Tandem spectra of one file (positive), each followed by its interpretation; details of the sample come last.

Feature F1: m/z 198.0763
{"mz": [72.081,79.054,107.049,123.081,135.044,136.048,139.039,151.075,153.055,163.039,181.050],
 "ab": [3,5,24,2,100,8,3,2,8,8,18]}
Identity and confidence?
The ion is C9H12NO4+. tR 1.8 min.
Fragment ions: 79.054 = C6H7+; 107.049 = C7H7O+ (C2H5NO3 lost); 135.044 = C8H7O2+ (CH5NO2 lost); 153.055 = C8H9O3+ (CH3NO lost); 163.039 = C9H7O3+ (H2O + NH3 lost); 181.050 = C9H9O4+ (NH3 lost)

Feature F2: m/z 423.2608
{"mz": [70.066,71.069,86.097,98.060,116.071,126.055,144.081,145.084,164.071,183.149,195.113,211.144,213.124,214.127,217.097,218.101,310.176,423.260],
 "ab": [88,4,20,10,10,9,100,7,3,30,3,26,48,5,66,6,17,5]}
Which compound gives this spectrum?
Likely formula C21H34N4O5 ([M+H]+, ion C21H35N4O5+). tR 1.8 min.
Chance of each structure for C21H34N4O5 [M+H]+: CC(C)CC(N)C(=O)N1CCCC1C(=O)N1CCCC1C(=O)N1CCCC1C(=O)O (in silico): 0.08; CCC(C)C(N)C(=O)N1CCCC1C(=O)N1CCCC1C(=O)N1CCCC1C(=O)O (in silico): 0.06; none of these: 0.86
Fragment ions: 70.066 = C4H8N+; 86.097 = C5H12N+; 98.060 = C5H8NO+; 116.071 = C5H10NO2+; 126.055 = C6H8NO2+; 144.081 = C10H10N+; 183.149 = C10H19N2O+; 211.144 = C11H19N2O2+; 213.124 = C10H17N2O3+; 217.097 = C12H13N2O2+; 310.176 = C15H24N3O4+; 423.260 = precursor

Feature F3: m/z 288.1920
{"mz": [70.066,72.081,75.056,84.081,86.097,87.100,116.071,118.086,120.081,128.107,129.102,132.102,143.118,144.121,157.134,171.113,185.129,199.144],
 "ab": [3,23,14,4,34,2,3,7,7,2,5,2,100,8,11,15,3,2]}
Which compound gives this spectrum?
Likely formula C13H25N3O4 ([M+H]+, ion C13H26N3O4+). tR 1.9 min.
Chance of each structure for C13H25N3O4 [M+H]+: Gly-Ile-Val, CCC(C)C(NC(=O)CN)C(=O)NC(C(=O)O)C(C)C: 0.23; Gly-Leu-Val, CC(C)CC(NC(=O)CN)C(=O)NC(C(=O)O)C(C)C: 0.07; none of these: 0.70
Fragment ions: 72.081 = C4H10N+; 75.056 = C2H7N2O+; 84.081 = C5H10N+; 86.097 = C5H12N+; 118.086 = C5H12NO2+; 120.081 = C8H10N+; 129.102 = C6H13N2O+; 143.118 = C7H15N2O+; 157.134 = C8H17N2O+; 171.113 = C8H15N2O2+

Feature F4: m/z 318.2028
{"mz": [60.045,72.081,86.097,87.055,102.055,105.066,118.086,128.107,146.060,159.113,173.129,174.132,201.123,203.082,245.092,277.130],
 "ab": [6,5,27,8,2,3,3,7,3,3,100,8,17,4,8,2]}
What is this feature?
Likely formula C14H27N3O5 ([M+H]+, ion C14H28N3O5+). tR 1.9 min.
Chance of each structure for C14H27N3O5 [M+H]+: Ser-Ile-Val, CCC(C)C(NC(=O)C(N)CO)C(=O)NC(C(=O)O)C(C)C: 0.35; Ser-Leu-Val, CC(C)CC(NC(=O)C(N)CO)C(=O)NC(C(=O)O)C(C)C: 0.11; none of these: 0.54
Fragment ions: 60.045 = C2H6NO+; 72.081 = C4H10N+; 86.097 = C5H12N+; 87.055 = C3H7N2O+; 128.107 = C7H14NO+; 173.129 = C8H17N2O2+; 201.123 = C9H17N2O3+

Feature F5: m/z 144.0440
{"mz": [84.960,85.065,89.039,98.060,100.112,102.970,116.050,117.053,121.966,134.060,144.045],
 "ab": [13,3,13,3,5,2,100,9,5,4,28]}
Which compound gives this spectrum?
The ion is C9H6NO+. tR 1.9 min.
Chance of each structure for C9H7NO2 [M+H-H2O]+: Indole-2-carboxylic acid, O=C(O)c1cc2ccccc2[nH]1: 0.10; 2-(Cyanomethyl)benzoic acid, N#CCc1ccccc1C(=O)O: 0.03; none of these: 0.87
Fragment ions: 89.039 = C7H5+ (C2HNO lost); 116.050 = C8H6N+ (CO lost); 144.045 = precursor

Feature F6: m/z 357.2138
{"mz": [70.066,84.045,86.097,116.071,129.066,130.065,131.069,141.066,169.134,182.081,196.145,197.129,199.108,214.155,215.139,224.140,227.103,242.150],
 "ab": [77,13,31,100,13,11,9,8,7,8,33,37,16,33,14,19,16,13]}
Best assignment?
Likely formula C16H28N4O5 ([M+H]+, ion C16H29N4O5+). tR 1.9 min.
Chance of each structure for C16H28N4O5 [M+H]+: Gln-Ile-Pro, CCC(C)C(NC(=O)C(N)CCC(N)=O)C(=O)N1CCCC1C(=O)O: 0.14; Gln-Leu-Pro, CC(C)CC(NC(=O)C(N)CCC(N)=O)C(=O)N1CCCC1C(=O)O: 0.08; none of these: 0.78
Fragment ions: 70.066 = C4H8N+; 84.045 = C4H6NO+; 86.097 = C5H12N+; 116.071 = C5H10NO2+; 129.066 = C5H9N2O2+; 130.065 = C9H8N+; 141.066 = C6H9N2O2+; 169.134 = C9H17N2O+; 182.081 = C9H12NO3+; 196.145 = C10H18N3O+; 197.129 = C10H17N2O2+; 199.108 = C9H15N2O3+; 214.155 = C10H20N3O2+; 215.139 = C10H19N2O3+; 224.140 = C11H18N3O2+; 227.103 = C10H15N2O4+; 242.150 = C11H20N3O3+

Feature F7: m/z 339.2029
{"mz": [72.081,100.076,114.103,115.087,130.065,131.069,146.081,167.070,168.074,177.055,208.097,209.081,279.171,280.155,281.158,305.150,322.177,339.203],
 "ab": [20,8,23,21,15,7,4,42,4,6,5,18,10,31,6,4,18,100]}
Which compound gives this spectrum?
Likely formula C16H26N4O4 ([M+H]+, ion C16H27N4O4+). tR 1.9 min.
Chance of each structure for C16H26N4O4 [M+H]+: COc1cc(CCC(=O)NCCCCN=C(N)N)cc(OC)c1O (in silico): 0.12; none of these: 0.88
Fragment ions: 72.081 = C4H10N+; 100.076 = C5H10NO+; 114.103 = C5H12N3+; 115.087 = C5H11N2O+; 130.065 = C9H8N+; 146.081 = C6H12NO3+; 167.070 = C9H11O3+; 177.055 = C10H9O3+; 208.097 = C11H14NO3+; 209.081 = C11H13O4+; 279.171 = C15H23N2O3+ (CH4N2O lost); 280.155 = C15H22NO4+ (CH5N3 lost); 322.177 = C16H24N3O4+ (NH3 lost); 339.203 = precursor

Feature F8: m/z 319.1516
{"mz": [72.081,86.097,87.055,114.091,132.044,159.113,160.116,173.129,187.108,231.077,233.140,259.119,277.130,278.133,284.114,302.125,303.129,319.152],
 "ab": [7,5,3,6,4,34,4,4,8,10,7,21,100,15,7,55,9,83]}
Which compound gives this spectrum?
Tentative composition C14H19N6O3+. tR 1.9 min.
Fragment ions: 72.081 = C4H10N+; 86.097 = C5H12N+; 114.091 = C6H12NO+; 159.113 = C7H15N2O2+; 187.108 = C8H15N2O3+; 231.077 = C12H11N2O3+ (C2H8N4 lost); 233.140 = C12H17N4O+ (C2H2N2O2 lost); 259.119 = C13H15N4O2+ (CH4N2O lost); 277.130 = C13H17N4O3+ (CH2N2 lost); 284.114 = C14H14N5O2+ (H2O + NH3 lost); 302.125 = C14H16N5O3+ (NH3 lost); 319.152 = precursor

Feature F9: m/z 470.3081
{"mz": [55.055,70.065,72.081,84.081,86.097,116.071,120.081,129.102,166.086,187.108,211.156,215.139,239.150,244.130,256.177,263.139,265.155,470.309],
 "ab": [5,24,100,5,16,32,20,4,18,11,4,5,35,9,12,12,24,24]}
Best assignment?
Likely formula C21H39N7O5 ([M+H]+, ion C21H40N7O5+). Class: Polypeptides. tR 1.9 min.
Chance of each structure for C21H39N7O5 [M+H]+: CC(C)C(N)C(=O)NC(CCCNC(=N)N)C(=O)NC(C(=O)N1CCCC1C(=O)O)C(C)C (in silico): 0.15; none of these: 0.85
Fragment ions: 55.055 = C4H7+; 70.065 = C4H8N+; 72.081 = C4H10N+; 84.081 = C5H10N+; 86.097 = C5H12N+; 116.071 = C5H10NO2+; 120.081 = C8H10N+; 129.102 = C6H13N2O+; 166.086 = C9H12NO2+; 187.108 = C8H15N2O3+; 211.156 = C10H19N4O+; 215.139 = C10H19N2O3+; 239.150 = C11H19N4O2+; 244.130 = C10H18N3O4+; 256.177 = C11H22N5O2+; 263.139 = C14H19N2O3+; 265.155 = C14H21N2O3+; 470.309 = precursor

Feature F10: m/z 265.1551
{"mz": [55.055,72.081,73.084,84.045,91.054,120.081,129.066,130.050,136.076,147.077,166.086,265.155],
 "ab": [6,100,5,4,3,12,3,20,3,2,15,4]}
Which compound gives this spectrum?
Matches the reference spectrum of Valylphenylalanine. Formula C14H20N2O3, ion [M+H]+, structure CC(C)C(N)C(=O)NC(Cc1ccccc1)C(=O)O. Co-elutes with F9, which gives this ion as a fragment: possibly formed in the source. tR 1.9 min.
Fragment ions: 55.055 = C4H7+; 72.081 = C4H10N+ valine immonium; 120.081 = C8H10N+ phenylalanine immonium; 166.086 = C9H12NO2+ (piece *NC(Cc1ccccc1)C(=O)O); 265.155 = precursor

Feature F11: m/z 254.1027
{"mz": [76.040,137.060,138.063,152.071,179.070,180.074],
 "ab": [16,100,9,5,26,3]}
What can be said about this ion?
The ion is C12H16NO5+. tR 2.0 min.
Fragment ions: 76.040 = C2H6NO2+; 137.060 = C8H9O2+; 152.071 = C8H10NO2+; 179.070 = C10H11O3+ (C2H5NO2 lost)

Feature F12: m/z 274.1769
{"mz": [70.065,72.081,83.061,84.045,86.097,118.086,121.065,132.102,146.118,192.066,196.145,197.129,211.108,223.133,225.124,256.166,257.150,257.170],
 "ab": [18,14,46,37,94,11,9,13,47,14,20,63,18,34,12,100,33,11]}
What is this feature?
Likely formula C12H23N3O4 ([M+H]+, ion C12H24N3O4+). Class: Carboxylic acids and derivatives. tR 2.0 min.
Chance of each structure for C12H23N3O4 [M+H]+: COC(=O)C(CC(C)C)NC(=O)C(N)CCC(N)=O (in silico): 0.18; none of these: 0.82
Fragment ions: 70.065 = C4H8N+; 72.081 = C4H10N+; 83.061 = C4H7N2+; 84.045 = C4H6NO+; 86.097 = C5H12N+; 118.086 = C5H12NO2+; 121.065 = C8H9O+; 132.102 = C6H14NO2+; 146.118 = C7H16NO2+; 196.145 = C10H18N3O+ (C2H6O3 lost); 197.129 = C10H17N2O2+ (C2H7NO2 lost); 211.108 = C10H15N2O3+ (C2H9NO lost); 225.124 = C11H17N2O3+ (CH7NO lost); 256.166 = C12H22N3O3+ (H2O lost); 257.150 = C12H21N2O4+ (NH3 lost)

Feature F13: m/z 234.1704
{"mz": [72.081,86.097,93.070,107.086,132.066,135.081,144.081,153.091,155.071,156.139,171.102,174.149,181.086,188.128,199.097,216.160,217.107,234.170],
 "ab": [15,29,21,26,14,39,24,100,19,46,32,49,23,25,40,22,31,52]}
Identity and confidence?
The ion is C11H24NO4+. tR 2.0 min.
Fragment ions: 72.081 = C4H10N+; 86.097 = C5H12N+; 93.070 = C7H9+; 107.086 = C8H11+; 132.066 = C5H10NO3+; 135.081 = C9H11O+ (C2H13NO3 lost); 153.091 = C9H13O2+ (C2H11NO2 lost); 156.139 = C9H18NO+ (C2H6O3 lost); 171.102 = C9H15O3+ (C2H9NO lost); 174.149 = C9H20NO2+ (C2H4O2 lost); 188.128 = C9H18NO3+ (C2H6O lost); 216.160 = C11H22NO3+ (H2O lost); 234.170 = precursor

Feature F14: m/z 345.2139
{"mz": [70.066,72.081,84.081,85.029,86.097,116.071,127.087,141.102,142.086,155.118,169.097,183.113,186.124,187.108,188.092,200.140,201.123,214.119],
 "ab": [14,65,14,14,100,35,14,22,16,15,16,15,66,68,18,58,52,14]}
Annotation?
Likely formula C15H28N4O5 ([M+H]+, ion C15H29N4O5+). tR 2.0 min.
Fragment ions: 70.066 = C4H8N+; 72.081 = C4H10N+; 84.081 = C5H10N+; 85.029 = C4H5O2+; 86.097 = C5H12N+; 116.071 = C5H10NO2+; 127.087 = C6H11N2O+; 141.102 = C7H13N2O+; 142.086 = C7H12NO2+; 155.118 = C8H15N2O+; 169.097 = C8H13N2O2+; 183.113 = C9H15N2O2+; 186.124 = C8H16N3O2+; 187.108 = C8H15N2O3+; 188.092 = C8H14NO4+; 200.140 = C9H18N3O2+; 201.123 = C9H17N2O3+; 214.119 = C9H16N3O3+

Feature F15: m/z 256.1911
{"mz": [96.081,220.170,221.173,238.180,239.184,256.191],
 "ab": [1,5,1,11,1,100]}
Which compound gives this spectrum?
Likely formula C14H25NO3 ([M+H]+, ion C14H26NO3+). tR 2.1 min.
Fragment ions: 96.081 = C6H10N+; 220.170 = C14H22NO+ (2 H2O lost); 238.180 = C14H24NO2+ (H2O lost); 256.191 = precursor

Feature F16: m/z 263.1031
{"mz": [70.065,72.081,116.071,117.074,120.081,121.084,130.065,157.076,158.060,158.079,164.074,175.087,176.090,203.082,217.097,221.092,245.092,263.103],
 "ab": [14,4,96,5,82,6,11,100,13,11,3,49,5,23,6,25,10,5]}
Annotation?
Likely formula C13H14N2O4 ([M+H]+, ion C13H15N2O4+). tR 2.1 min.
Chance of each structure for C13H14N2O4 [M+H]+: CC(=O)N1C(C(=O)O)CC2(O)c3ccccc3NC12: 0.16; none of these: 0.84
Fragment ions: 70.065 = C4H8N+; 116.071 = C5H10NO2+; 120.081 = C8H10N+; 130.065 = C9H8N+; 157.076 = C10H9N2+; 158.060 = C10H8NO+; 175.087 = C10H11N2O+ (C3H4O3 lost); 203.082 = C11H11N2O2+ (C2H4O2 lost); 217.097 = C12H13N2O2+ (CH2O2 lost); 221.092 = C11H13N2O3+ (C2H2O lost); 245.092 = C13H13N2O3+ (H2O lost); 263.103 = precursor

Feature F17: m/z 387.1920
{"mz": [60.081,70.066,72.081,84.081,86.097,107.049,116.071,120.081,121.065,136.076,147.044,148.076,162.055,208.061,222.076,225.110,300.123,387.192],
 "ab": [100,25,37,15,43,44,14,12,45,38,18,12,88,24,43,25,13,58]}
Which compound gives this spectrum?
Likely formula C21H27N2O5 ([M]+, ion C21H27N2O5+). tR 2.1 min.
Chance of each structure for C21H27N2O5 [M]+: C[N+](C)(C)C(Cc1ccc(O)cc1)C(=O)NC(Cc1ccc(O)cc1)C(=O)O (in silico): 0.22; none of these: 0.78
Fragment ions: 60.081 = C3H10N+; 70.066 = C4H8N+; 72.081 = C4H10N+; 84.081 = C5H10N+; 86.097 = C5H12N+; 107.049 = C7H7O+; 116.071 = C5H10NO2+; 120.081 = C8H10N+; 121.065 = C8H9O+; 136.076 = C8H10NO+; 147.044 = C9H7O2+; 148.076 = C9H10NO+; 162.055 = C9H8NO2+; 208.061 = C10H10NO4+; 222.076 = C11H12NO4+; 300.123 = C17H18NO4+ (C4H9NO lost); 387.192 = precursor

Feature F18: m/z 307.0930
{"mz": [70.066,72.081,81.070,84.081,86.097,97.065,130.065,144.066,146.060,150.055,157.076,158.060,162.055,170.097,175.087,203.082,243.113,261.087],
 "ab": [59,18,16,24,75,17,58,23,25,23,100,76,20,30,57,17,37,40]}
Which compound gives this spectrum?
Likely formula C14H14N2O6 ([M+H]+, ion C14H15N2O6+). tR 2.1 min.
Fragment ions: 70.066 = C4H8N+; 72.081 = C4H10N+; 81.070 = C6H9+; 84.081 = C5H10N+; 97.065 = C6H9O+; 130.065 = C9H8N+; 144.066 = C6H10NO3+; 146.060 = C9H8NO+; 150.055 = C8H8NO2+; 157.076 = C10H9N2+; 158.060 = C10H8NO+; 162.055 = C9H8NO2+; 170.097 = C12H12N+; 175.087 = C10H11N2O+; 203.082 = C11H11N2O2+; 261.087 = C13H13N2O4+ (CH2O2 lost)

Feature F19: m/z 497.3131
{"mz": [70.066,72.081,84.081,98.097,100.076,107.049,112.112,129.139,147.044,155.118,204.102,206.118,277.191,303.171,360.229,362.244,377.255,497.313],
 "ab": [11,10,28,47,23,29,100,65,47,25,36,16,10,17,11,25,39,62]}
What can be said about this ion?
Likely formula C28H40N4O4 ([M+H]+, ion C28H41N4O4+). tR 2.1 min.
Chance of each structure for C28H40N4O4 [M+H]+: O=C1CC(c2ccc(O)cc2)NCCCNCCCCN(C(=O)CCc2ccc(O)cc2)CCCN1 (in silico): 0.20; none of these: 0.80
Fragment ions: 70.066 = C4H8N+; 72.081 = C4H10N+; 84.081 = C5H10N+; 98.097 = C6H12N+; 100.076 = C5H10NO+; 107.049 = C7H7O+; 112.112 = C7H14N+; 129.139 = C7H17N2+; 147.044 = C9H7O2+; 155.118 = C8H15N2O+; 204.102 = C12H14NO2+; 206.118 = C12H16NO2+; 277.191 = C16H25N2O2+; 303.171 = C17H23N2O3+; 360.229 = C20H30N3O3+; 362.244 = C20H32N3O3+; 377.255 = C20H33N4O3+; 497.313 = precursor

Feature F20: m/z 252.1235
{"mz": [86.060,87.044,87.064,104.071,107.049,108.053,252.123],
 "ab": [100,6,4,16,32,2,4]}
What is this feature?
Likely formula C13H17NO4 ([M+H]+, ion C13H18NO4+). tR 2.1 min.
Chance of each structure for C13H17NO4 [M+H]+: O=C(O)CCCNC(=O)CCc1ccc(O)cc1 (in silico): 0.21; none of these: 0.79
Fragment ions: 86.060 = C4H8NO+; 87.044 = C4H7O2+; 104.071 = C4H10NO2+; 107.049 = C7H7O+; 252.123 = precursor

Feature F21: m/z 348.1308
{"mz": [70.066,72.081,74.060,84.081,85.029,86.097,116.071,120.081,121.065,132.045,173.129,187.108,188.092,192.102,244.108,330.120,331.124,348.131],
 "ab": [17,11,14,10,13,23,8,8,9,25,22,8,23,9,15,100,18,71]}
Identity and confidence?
Tentative composition C15H18N5O5+. Another ion of the same compound would help confirm this. tR 2.1 min.
Fragment ions: 70.066 = C4H8N+; 72.081 = C4H10N+; 74.060 = C3H8NO+; 84.081 = C5H10N+; 85.029 = C4H5O2+; 86.097 = C5H12N+; 116.071 = C5H10NO2+; 120.081 = C8H10N+; 121.065 = C8H9O+; 132.045 = C8H6NO+; 188.092 = C8H14NO4+; 192.102 = C11H14NO2+; 244.108 = C13H14N3O2+; 330.120 = C15H16N5O4+ (H2O lost); 348.131 = precursor

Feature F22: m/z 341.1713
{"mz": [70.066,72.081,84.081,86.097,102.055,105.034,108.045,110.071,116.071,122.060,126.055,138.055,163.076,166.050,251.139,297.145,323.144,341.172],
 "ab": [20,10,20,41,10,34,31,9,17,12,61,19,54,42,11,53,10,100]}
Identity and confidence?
Tentative composition C16H25N2O6+. tR 2.1 min.
Fragment ions: 70.066 = C4H8N+; 72.081 = C4H10N+; 84.081 = C5H10N+; 86.097 = C5H12N+; 102.055 = C4H8NO2+; 105.034 = C7H5O+; 108.045 = C6H6NO+; 116.071 = C5H10NO2+; 122.060 = C7H8NO+; 126.055 = C6H8NO2+; 138.055 = C7H8NO2+; 163.076 = C10H11O2+; 166.050 = C8H8NO3+; 251.139 = C13H19N2O3+ (C3H6O3 lost); 297.145 = C14H21N2O5+ (C2H4O lost); 341.172 = precursor

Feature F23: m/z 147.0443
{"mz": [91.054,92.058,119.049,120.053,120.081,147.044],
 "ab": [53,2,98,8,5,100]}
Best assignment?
The ion is C9H7O2+. May be an in-source fragment of F17. tR 2.1 min.
Fragment ions: 91.054 = C7H7+ (C2O2 lost); 119.049 = C8H7O+ (CO lost); 147.044 = precursor

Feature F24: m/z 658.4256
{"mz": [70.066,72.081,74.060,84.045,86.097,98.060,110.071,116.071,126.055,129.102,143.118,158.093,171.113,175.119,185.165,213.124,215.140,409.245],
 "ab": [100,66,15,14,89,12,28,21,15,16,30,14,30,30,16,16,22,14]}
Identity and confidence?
Likely formula C29H55N9O8 ([M+H]+, ion C29H56N9O8+). tR 2.1 min.
Fragment ions: 70.066 = C4H8N+; 72.081 = C4H10N+; 74.060 = C3H8NO+; 84.045 = C4H6NO+; 86.097 = C5H12N+; 98.060 = C5H8NO+; 110.071 = C5H8N3+; 116.071 = C5H10NO2+; 126.055 = C6H8NO2+; 129.102 = C6H13N2O+; 143.118 = C7H15N2O+; 158.093 = C6H12N3O2+; 171.113 = C8H15N2O2+; 175.119 = C6H15N4O2+; 185.165 = C10H21N2O+; 213.124 = C10H17N2O3+; 215.140 = C10H19N2O3+; 409.245 = C20H33N4O5+

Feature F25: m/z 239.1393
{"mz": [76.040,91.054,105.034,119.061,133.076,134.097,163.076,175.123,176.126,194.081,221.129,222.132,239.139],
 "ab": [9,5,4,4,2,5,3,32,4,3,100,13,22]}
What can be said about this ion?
The ion is C12H19N2O3+. tR 2.1 min.
Fragment ions: 76.040 = C2H6NO2+; 91.054 = C7H7+; 134.097 = C9H12N+; 175.123 = C11H15N2+ (CH2O2 + H2O lost); 221.129 = C12H17N2O2+ (H2O lost); 239.139 = precursor

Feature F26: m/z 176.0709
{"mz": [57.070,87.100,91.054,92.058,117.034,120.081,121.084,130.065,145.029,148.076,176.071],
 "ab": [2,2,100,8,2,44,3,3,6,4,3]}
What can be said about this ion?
The ion is C10H10NO2+. tR 2.1 min.
Fragment ions: 91.054 = C7H7+ (C3H3NO2 lost); 120.081 = C8H10N+ (C2O2 lost); 145.029 = C9H5O2+ (CH5N lost); 148.076 = C9H10NO+ (CO lost); 176.071 = precursor

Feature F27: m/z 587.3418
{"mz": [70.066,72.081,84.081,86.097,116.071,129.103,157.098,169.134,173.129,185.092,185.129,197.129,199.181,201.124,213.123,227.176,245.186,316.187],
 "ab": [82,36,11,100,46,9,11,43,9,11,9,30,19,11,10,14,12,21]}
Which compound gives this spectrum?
Likely formula C26H46N6O9 ([M+H]+, ion C26H47N6O9+). tR 2.2 min.
Fragment ions: 70.066 = C4H8N+; 72.081 = C4H10N+; 84.081 = C5H10N+; 86.097 = C5H12N+; 116.071 = C5H10NO2+; 129.103 = C6H13N2O+; 157.098 = C7H13N2O2+; 169.134 = C9H17N2O+; 173.129 = C8H17N2O2+; 185.092 = C8H13N2O3+; 185.129 = C9H17N2O2+; 197.129 = C10H17N2O2+; 199.181 = C11H23N2O+; 201.124 = C9H17N2O3+; 213.123 = C10H17N2O3+; 227.176 = C12H23N2O2+; 245.186 = C12H25N2O3+; 316.187 = C14H26N3O5+

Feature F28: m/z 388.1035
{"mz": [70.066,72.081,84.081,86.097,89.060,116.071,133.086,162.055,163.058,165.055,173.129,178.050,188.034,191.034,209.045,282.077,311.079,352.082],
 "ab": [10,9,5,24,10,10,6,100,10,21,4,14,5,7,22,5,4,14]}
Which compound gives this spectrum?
Likely formula C19H17NO8 ([M+H]+, ion C19H18NO8+). tR 2.2 min.
Fragment ions: 70.066 = C4H8N+; 72.081 = C4H10N+; 84.081 = C5H10N+; 89.060 = C4H9O2+; 116.071 = C5H10NO2+; 162.055 = C9H8NO2+; 165.055 = C9H9O3+; 178.050 = C9H8NO3+; 188.034 = C10H6NO3+; 191.034 = C10H7O4+; 209.045 = C10H9O5+; 282.077 = C16H12NO4+; 352.082 = C19H14NO6+ (2 H2O lost)

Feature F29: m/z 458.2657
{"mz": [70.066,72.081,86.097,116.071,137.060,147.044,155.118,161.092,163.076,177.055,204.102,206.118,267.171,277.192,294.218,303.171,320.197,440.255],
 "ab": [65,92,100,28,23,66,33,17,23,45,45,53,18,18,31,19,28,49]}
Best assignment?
Tentative composition C25H36N3O5+. tR 2.2 min.
Fragment ions: 70.066 = C4H8N+; 72.081 = C4H10N+; 86.097 = C5H12N+; 116.071 = C5H10NO2+; 137.060 = C8H9O2+; 147.044 = C9H7O2+; 155.118 = C8H15N2O+; 161.092 = C6H13N2O3+; 163.076 = C10H11O2+; 177.055 = C10H9O3+; 204.102 = C12H14NO2+; 206.118 = C12H16NO2+; 267.171 = C14H23N2O3+; 277.192 = C16H25N2O2+; 294.218 = C16H28N3O2+; 303.171 = C17H23N2O3+; 320.197 = C17H26N3O3+; 440.255 = C25H34N3O4+ (H2O lost)

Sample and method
Species: Mus musculus
MS platform: Q Exactive
Study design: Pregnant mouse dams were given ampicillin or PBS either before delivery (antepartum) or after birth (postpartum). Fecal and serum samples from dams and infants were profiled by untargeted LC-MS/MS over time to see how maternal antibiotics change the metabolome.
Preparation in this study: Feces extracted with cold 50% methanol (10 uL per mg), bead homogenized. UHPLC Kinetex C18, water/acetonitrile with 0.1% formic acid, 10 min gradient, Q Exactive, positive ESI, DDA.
Method: C18 positive mode DDA Q Exactive
Material: feces
Study: Maternal Infant Mouse Antibiotics
Keywords: antibiotics, milk
